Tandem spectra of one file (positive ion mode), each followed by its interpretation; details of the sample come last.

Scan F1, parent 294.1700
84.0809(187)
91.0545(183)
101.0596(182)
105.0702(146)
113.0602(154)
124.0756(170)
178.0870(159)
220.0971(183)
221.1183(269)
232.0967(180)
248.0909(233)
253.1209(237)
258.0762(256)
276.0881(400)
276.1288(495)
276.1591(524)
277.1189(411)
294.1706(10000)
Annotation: The ion is C16H24NO4+. Retention time: 134 s.
Fragment ions: 84.0809 C5H10N+; 91.0545 C7H7+; 101.0596 C5H9O2+; 105.0702 C8H9+; 113.0602 C6H9O2+; 124.0756 C7H10NO+; 178.0870 C10H12NO2+; 220.0971 C12H14NO3+; 221.1183 C13H17O3+; 232.0967 C13H14NO3+; 276.1591 C16H22NO3+; 294.1706 C16H24NO4+ precursor

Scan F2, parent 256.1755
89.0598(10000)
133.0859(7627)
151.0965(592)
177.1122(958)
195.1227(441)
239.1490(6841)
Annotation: pentaethylene glycol, OCCOCCOCCOCCOCCO; C10H22O6, [M+NH4]+. No standard was run. Likely class: Organooxygen compounds. Retention time: 135 s.
Chance of each structure for C10H22O6 [M+NH4]+: pentaethylene glycol, OCCOCCOCCOCCOCCO: 0.91; something else: 0.09
Fragment ions: 89.0598 C4H9O2+; 133.0859 C6H13O3+; 151.0965 C6H15O4+; 177.1122 C8H17O4+; 195.1227 C8H19O5+; 239.1490 C10H23O6+

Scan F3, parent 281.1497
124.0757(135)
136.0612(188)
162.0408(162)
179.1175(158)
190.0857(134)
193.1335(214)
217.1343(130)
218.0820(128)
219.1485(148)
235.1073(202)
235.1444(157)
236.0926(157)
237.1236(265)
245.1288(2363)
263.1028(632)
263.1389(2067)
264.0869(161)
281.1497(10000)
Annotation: The ion is C14H21N2O4+. Retention time: 135 s.
Chance of each structure for C14H20N2O4 [M+H]+: NCCCC(NC(Cc1ccccc1)C(=O)O)C(=O)O: 0.15; 2,5-bis(propylamino)terephthalic acid, CCCNc1cc(C(=O)O)c(NCCC)cc1C(=O)O: 0.09; something else: 0.76
Fragment ions: 124.0757 C7H10NO+; 136.0612 C4H10NO4+; 179.1175 C10H15N2O+; 190.0857 C11H12NO2+; 193.1335 C11H17N2O+; 217.1343 C13H17N2O+; 218.0820 C12H12NO3+; 219.1485 C13H19N2O+; 235.1073 C12H15N2O3+; 235.1444 C13H19N2O2+; 236.0926 C12H14NO4+; 237.1236 C12H17N2O3+; 245.1288 C14H17N2O2+; 263.1389 C14H19N2O3+; 281.1497 C14H21N2O4+ precursor

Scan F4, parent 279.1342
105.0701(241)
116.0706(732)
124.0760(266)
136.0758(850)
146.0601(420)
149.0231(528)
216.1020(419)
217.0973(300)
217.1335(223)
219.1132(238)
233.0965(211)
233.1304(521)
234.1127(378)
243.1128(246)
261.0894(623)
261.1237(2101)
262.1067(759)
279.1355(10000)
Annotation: The ion is C14H19N2O4+. Retention time: 136 s.
Fragment ions: 105.0701 C8H9+; 116.0706 C5H10NO2+; 124.0760 C7H10NO+; 136.0758 C8H10NO+; 146.0601 C9H8NO+; 149.0231 C8H5O3+; 216.1020 C13H14NO2+; 217.0973 C12H13N2O2+; 217.1335 C13H17N2O+; 219.1132 C12H15N2O2+; 234.1127 C13H16NO3+; 243.1128 C14H15N2O2+; 261.1237 C14H17N2O3+; 262.1067 C14H16NO4+; 279.1355 C14H19N2O4+ precursor

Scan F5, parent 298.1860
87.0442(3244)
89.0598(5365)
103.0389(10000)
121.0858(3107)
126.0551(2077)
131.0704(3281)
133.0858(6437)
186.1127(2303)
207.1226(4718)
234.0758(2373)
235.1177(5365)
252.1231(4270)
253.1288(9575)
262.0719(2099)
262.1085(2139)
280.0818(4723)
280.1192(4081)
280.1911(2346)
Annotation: The ion is C12H28NO7+. Retention time: 137 s.
Fragment ions: 87.0442 C4H7O2+; 89.0598 C4H9O2+; 103.0389 C4H7O3+; 121.0858 C5H13O3+; 131.0704 C6H11O3+; 133.0858 C6H13O3+; 186.1127 C9H16NO3+; 207.1226 C9H19O5+; 235.1177 C10H19O6+; 253.1288 C10H21O7+

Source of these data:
Source given for the study: environmental samples
Mass spectrometer: Q Exactive
Material: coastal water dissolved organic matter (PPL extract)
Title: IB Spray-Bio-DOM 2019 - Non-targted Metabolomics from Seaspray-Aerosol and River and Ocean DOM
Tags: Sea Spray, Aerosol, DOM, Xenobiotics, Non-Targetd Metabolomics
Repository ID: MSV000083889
